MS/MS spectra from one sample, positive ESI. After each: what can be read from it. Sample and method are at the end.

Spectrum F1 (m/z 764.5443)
• 86.0968 — 4
• 95.0862 — 5 C7H11+
• 97.1016 — 3
• 121.1014 — 4
• 184.0735 — 11
• 237.2220 — 7 C16H29O+
• 265.2537 — 6 C18H33O+
• 311.2582 — 5 C19H35O3+
• 575.5039 — 100 C37H67O4+ loss of C3H12NO6P
• 576.5067 — 43
-> Level 3: PG 34:2 | C40H75O10P | [M+NH4]+. Sum composition; the individual chains are not resolved. Observed at 12.1 min.

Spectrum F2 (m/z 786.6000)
• 86.0971 — 9 C5H12N+
• 89.0603 — 27
• 133.0862 — 23
• 177.1121 — 13
• 184.0735 — 100 C5H15NO4P+
• 195.0024 — 4
• 257.2470 — 6 C16H33O2+
-> [M+H]+ of PC 36:2, C44H84NO8P (rule-based lipid annotation). Observed at 12.2 min.

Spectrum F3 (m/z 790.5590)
• 86.0971 — 8 C5H12N+
• 95.0861 — 6 C7H11+
• 133.0862 — 5
• 158.9878 — 5
• 184.0737 — 69 C5H15NO4P+
• 339.2889 — 8 C21H39O3+
• 601.5190 — 37 C39H69O4+ loss of C3H12NO6P
• 602.5244 — 21
• 693.4752 — 100
• 694.4752 — 36
-> The ion is best explained as C42H81NO10P+. Observed at 12.4 min.

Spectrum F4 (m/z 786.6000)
• 71.0864 — 5 C5H11+
• 86.0973 — 6 C5H12N+
• 89.0603 — 20
• 133.0861 — 22
• 177.1124 — 12
• 184.0735 — 100 C5H15NO4P+
• 257.2473 — 5 C16H33O2+
-> [M+H]+ of PC 36:2, C44H84NO8P (rule-based lipid annotation). Observed at 12.4 min.

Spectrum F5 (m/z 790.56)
• 71.0863 — 4 C5H11+
• 86.0973 — 7 C5H12N+
• 184.0735 — 69 C5H15NO4P+
• 339.2906 — 8 C21H39O3+
• 467.2058 — 6 C20H36O10P+
• 601.5195 — 39 C39H69O4+ loss of C3H12NO6P
• 602.5181 — 24 C38H68NO4+ loss of C4H13O6P
• 617.5408 — 4
• 693.4767 — 100 C39H68NO7P+•
• 694.4785 — 40
-> The ion is best explained as C42H81NO10P+. Observed at 12.5 min.

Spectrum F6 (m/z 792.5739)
• 86.0972 — 8 C5H12N+
• 184.0734 — 53 C5H15NO4P+
• 265.2532 — 9 C18H33O+
• 339.2894 — 12 C21H39O3+
• 383.8205 — 6
• 467.2057 — 23 C20H36O10P+
• 602.5287 — 7 C35H73NO4P+ loss of C7H10O6
• 603.5350 — 100 C39H71O4+ loss of C3H12NO6P
• 604.5364 — 37
• 694.4777 — 30
-> Precursor ion composition C42H83NO10P+; no structure assigned. Observed at 12.5 min.

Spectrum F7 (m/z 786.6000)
• 71.0863 — 6 C5H11+
• 86.0971 — 6 C5H12N+
• 89.0603 — 26
• 92.0479 — 6
• 133.0862 — 20
• 177.1126 — 9
• 184.0735 — 100 C5H15NO4P+
• 257.2484 — 5 C16H33O2+
-> [M+H]+ of PC 36:2, C44H84NO8P (rule-based lipid annotation). Sum composition; the individual chains are not resolved. Observed at 12.5 min.

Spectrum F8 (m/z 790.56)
• 86.0971 — 4 C5H12N+
• 89.0604 — 5
• 184.0735 — 58 C5H15NO4P+
• 198.9744 — 5
• 467.2054 — 12 C20H36O10P+
• 601.5236 — 40
• 602.5229 — 16
• 638.6385 — 4
• 693.4745 — 100
• 694.4781 — 33
-> Precursor ion composition C42H81NO10P+; no structure assigned. Observed at 12.6 min.

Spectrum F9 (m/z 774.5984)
• 72.0818 — 12 C4H10N+
• 89.0603 — 23
• 92.0480 — 23
• 95.0863 — 23 C7H11+
• 170.0578 — 27 C4H13NO4P+
• 184.0738 — 100 C5H15NO4P+
• 531.2569 — 69
• 603.5381 — 71 C39H71O4+ loss of C4H14NO4P
• 605.5504 — 57 C39H73O4+ loss of C4H12NO4P
• 606.5527 — 26
-> Level 3: PC 35:1 | C43H84NO8P | [M+H]+. Only the total of carbons and double bonds is known. Observed at 12.7 min.

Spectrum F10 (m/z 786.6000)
• 71.0864 — 5 C5H11+
• 86.0971 — 5 C5H12N+
• 89.0604 — 18
• 133.0861 — 20
• 177.1123 — 9
• 184.0735 — 100 C5H15NO4P+
-> PC 36:2, C44H84NO8P, [M+H]+; phosphatidylcholine by its class-specific fragments. Only the total of carbons and double bonds is known. Observed at 12.7 min.

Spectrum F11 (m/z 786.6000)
• 71.0863 — 4 C5H11+
• 89.0604 — 20
• 133.0860 — 19
• 177.1127 — 9
• 184.0736 — 100 C5H15NO4P+
• 185.0766 — 5
• 195.0034 — 4
• 257.2468 — 4
-> Lipid: PC 36:2 (C44H84NO8P, [M+H]+). Only the total of carbons and double bonds is known. Observed at 12.8 min.

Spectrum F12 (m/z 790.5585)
• 71.0864 — 5 C5H11+
• 86.0971 — 7 C5H12N+
• 89.0606 — 5
• 92.0489 — 6 C6H6N+
• 184.0738 — 67 C5H15NO4P+
• 185.0765 — 5
• 601.5201 — 56 C39H69O4+ loss of C3H12NO6P
• 602.5223 — 16
• 693.4764 — 100 C39H68NO7P+•
• 694.4789 — 48
-> The ion is best explained as C42H81NO10P+. Observed at 12.9 min.

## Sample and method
Sample origin: Nostoc punctiforme
Acquired on: Q Exactive
Preparation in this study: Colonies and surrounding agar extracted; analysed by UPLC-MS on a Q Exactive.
Strain: ATCC 29133 (PCC 73102)
Genotype: wild type
Title: Nostoc punctiforme ATCC 29133
